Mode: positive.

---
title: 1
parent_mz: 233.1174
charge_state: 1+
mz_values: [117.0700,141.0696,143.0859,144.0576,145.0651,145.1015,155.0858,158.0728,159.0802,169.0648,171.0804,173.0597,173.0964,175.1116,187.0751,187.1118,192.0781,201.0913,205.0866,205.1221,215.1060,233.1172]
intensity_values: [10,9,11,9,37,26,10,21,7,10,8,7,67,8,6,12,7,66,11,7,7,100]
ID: Ion formula C14H17O3+; adduct and structure open. Estimated probability 1.00. Observed at 152 s.
Annotated peaks: 117.0700 C9H9+; 141.0696 C11H9+ (C3H8O3 lost); 143.0859 C11H11+ (C3H6O3 lost); 144.0576 C10H8O+•; 145.0651 C10H9O+ (C4H8O2 lost); 145.1015 C11H13+ (C3H4O3 lost); 155.0858 C12H11+ (C2H6O3 lost); 158.0728 C11H10O+•; 159.0802 C11H11O+ (C3H6O2 lost); 169.0648 C12H9O+ (C2H8O2 lost); 171.0804 C12H11O+ (C2H6O2 lost); 173.0597 C11H9O2+ (C3H8O lost); 173.0964 C12H13O+ (C2H4O2 lost); 175.1116 C12H15O+ (C2H2O2 lost); 187.0751 C12H11O2+ (C2H6O lost); 187.1118 C13H15O+ (CH2O2 lost); 192.0781 C11H12O3+•; 201.0913 C13H13O2+ (CH4O lost); 205.0866 C12H13O3+ (C2H4 lost); 205.1221 C13H17O2+ (CO lost); 215.1060 C14H15O2+ (H2O lost); 233.1172 precursor

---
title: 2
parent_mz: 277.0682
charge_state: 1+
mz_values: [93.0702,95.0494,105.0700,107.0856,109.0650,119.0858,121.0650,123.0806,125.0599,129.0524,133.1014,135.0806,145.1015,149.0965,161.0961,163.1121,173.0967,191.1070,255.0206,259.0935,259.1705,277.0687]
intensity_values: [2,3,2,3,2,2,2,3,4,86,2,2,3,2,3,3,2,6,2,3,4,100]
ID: Ion C12H14NaO6+, likely [M+Na]+ of C12H14O6; structure open. Estimated probability 0.98. Observed at 164 s.
Annotated peaks: 125.0599 C7H9O2+; 129.0524 C4H10NaO3+; 277.0687 precursor

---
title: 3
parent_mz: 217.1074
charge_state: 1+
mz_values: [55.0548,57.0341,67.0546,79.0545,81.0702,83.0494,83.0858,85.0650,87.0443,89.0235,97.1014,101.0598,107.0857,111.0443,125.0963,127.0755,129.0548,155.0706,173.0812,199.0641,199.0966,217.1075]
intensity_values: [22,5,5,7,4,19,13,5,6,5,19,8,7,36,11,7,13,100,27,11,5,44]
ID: Ion formula C10H17O5+; adduct and structure open. Estimated probability 0.90. Observed at 165 s.
Annotated peaks: 55.0548 C4H7+; 57.0341 C3H5O+; 67.0546 C5H7+; 79.0545 C6H7+; 81.0702 C6H9+; 83.0494 C5H7O+; 83.0858 C6H11+; 85.0650 C5H9O+; 87.0443 C4H7O2+; 89.0235 C3H5O3+; 97.1014 C7H13+; 101.0598 C5H9O2+; 107.0857 C8H11+; 111.0443 C6H7O2+; 125.0963 C8H13O+ (C2H4O4 lost); 127.0755 C7H11O2+ (C3H6O3 lost); 129.0548 C6H9O3+ (C4H8O2 lost); 155.0706 C8H11O3+ (C2H6O2 lost); 173.0812 C8H13O4+ (C2H4O lost); 199.0966 C10H15O4+ (H2O lost); 217.1075 precursor

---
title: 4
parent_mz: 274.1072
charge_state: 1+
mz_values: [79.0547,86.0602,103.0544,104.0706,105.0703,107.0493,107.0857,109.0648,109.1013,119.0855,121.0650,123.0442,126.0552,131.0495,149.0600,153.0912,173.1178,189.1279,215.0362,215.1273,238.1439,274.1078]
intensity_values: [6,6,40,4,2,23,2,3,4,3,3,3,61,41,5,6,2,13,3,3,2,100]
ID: Ion formula C15H16NO4+; adduct and structure open. Estimated probability 1.00. Observed at 166 s.
Annotated peaks: 79.0547 C6H7+; 86.0602 C4H8NO+; 103.0544 C8H7+; 104.0706 C4H10NO2+; 107.0493 C7H7O+; 109.0648 C7H9O+; 119.0855 C9H11+; 121.0650 C8H9O+; 123.0442 C7H7O2+; 126.0552 C6H8NO2+; 131.0495 C9H7O+; 149.0600 C9H9O2+; 153.0912 C9H13O2+; 274.1078 precursor
Chance of each structure for C15H15NO4 [M+H]+: Cc1cc(O)cc(=O)n1C(Cc1ccccc1)C(=O)O, p=18%; Cc1c(O)c(=O)ccn1C(Cc1ccccc1)C(=O)O, p=16%; something else, p=66%

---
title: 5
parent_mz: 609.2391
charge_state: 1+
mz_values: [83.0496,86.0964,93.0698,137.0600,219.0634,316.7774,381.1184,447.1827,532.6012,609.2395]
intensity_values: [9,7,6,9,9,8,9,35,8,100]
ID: Best formula C33H34F2N2O7 as [M+H]+; not identified further. Observed at 161 s.
Annotated peaks: 83.0496 C5H7O+; 86.0964 C5H12N+; 93.0698 C7H9+; 137.0600 C8H9O2+; 219.0634 C4H12FN2O7+; 609.2395 precursor

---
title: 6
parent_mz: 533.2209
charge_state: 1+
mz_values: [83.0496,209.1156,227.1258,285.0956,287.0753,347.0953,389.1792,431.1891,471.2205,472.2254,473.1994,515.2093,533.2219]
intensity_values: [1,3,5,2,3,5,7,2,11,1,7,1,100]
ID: Tentative composition C22H38NaO13+. Estimated probability 0.80. Observed at 158 s.
Annotated peaks: 83.0496 C5H7O+; 209.1156 C10H18NaO3+; 227.1258 C10H20NaO4+; 285.0956 C11H18NaO7+; 347.0953 C12H20NaO10+; 389.1792 C16H30NaO9+; 431.1891 C18H32NaO10+; 471.2205 C21H36NaO10+ (CH2O3 lost); 473.1994 C20H34NaO11+ (C2H4O2 lost); 515.2093 C22H36NaO12+ (H2O lost); 533.2219 precursor

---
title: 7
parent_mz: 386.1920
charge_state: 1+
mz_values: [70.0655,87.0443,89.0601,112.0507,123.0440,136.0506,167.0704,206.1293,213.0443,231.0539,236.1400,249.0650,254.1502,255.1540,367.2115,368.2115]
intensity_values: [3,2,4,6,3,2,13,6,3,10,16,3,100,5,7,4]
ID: Ion C17H28N3O7+, likely [M+H]+ of C17H27N3O7; structure open. Class: Pyrimidine nucleosides. Estimated probability 0.96. Observed at 161 s.
Annotated peaks: 112.0507 C4H6N3O+; 167.0704 C9H11O3+; 206.1293 C11H16N3O+; 236.1400 C12H18N3O2+; 254.1502 C12H20N3O3+

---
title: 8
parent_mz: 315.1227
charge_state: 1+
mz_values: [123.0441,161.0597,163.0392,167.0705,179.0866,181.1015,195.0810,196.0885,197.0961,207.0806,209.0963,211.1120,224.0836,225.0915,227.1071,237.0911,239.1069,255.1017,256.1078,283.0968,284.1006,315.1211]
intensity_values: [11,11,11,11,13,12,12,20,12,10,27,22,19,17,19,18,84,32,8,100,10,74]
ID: Not annotated. Observed at 152 s.

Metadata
Organism or sample type: Homo sapiens
Acquired on: Q Exactive
Material: feces
Method: C18 RP-UHPLC Q Exactive positive
Swab type: S2
Extract: 90% methanol
Data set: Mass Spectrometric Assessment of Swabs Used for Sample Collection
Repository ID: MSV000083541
